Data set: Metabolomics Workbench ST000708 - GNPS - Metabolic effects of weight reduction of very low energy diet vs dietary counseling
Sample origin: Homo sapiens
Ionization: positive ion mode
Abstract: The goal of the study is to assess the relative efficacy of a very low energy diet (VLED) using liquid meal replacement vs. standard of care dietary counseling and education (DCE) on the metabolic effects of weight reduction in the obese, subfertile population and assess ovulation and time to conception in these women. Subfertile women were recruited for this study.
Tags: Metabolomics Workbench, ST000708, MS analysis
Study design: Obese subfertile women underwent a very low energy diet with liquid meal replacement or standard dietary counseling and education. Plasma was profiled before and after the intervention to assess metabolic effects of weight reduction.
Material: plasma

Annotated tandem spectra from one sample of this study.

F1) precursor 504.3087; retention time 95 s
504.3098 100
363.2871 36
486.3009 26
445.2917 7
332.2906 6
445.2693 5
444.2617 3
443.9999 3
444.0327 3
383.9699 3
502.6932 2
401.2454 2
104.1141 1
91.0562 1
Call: Lipid: LPE 20:3 (C25H46NO7P, [M+H]+). The chain is known only by its carbons and double bonds.
Peak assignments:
  504.3098 = C25H47NO7P+ precursor
  445.2693 = C23H42O6P+
  401.2454 = C21H38O5P+
  363.2871 = C23H39O3+

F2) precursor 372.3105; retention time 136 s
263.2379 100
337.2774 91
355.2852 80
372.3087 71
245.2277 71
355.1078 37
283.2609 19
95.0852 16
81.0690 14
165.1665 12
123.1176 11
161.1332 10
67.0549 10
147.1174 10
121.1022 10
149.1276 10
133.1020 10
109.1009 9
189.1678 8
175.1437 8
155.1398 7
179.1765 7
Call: Lipid MG 18:2 (C21H38O4, [M+NH4]+); chains and positions are not fixed. (p = 0.96).
Peak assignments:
  372.3087 = C21H42NO4+ precursor
  355.2852 = C21H39O4+
  263.2379 = C18H31O+
  245.2277 = C18H29+
  161.1332 = C12H17+
  147.1174 = C11H15+
  133.1020 = C10H13+
  123.1176 = C9H15+
  109.1009 = C8H13+
  95.0852 = C7H11+
  81.0690 = C6H9+
  67.0549 = C5H7+

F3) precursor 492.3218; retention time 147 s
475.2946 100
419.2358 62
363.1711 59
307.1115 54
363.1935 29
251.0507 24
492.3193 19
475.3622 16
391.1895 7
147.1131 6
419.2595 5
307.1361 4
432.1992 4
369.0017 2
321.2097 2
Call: Composition C28H47NO4P+; not identified further. Likely class: Organic phosphoric acids and derivatives. (p = 0.94).
Peak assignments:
  492.3193 = C28H47NO4P+ precursor
  475.2946 = C28H44O4P+
  419.2358 = C24H36O4P+
  363.1935 = C20H30NO3P+•
  363.1711 = C20H28O4P+
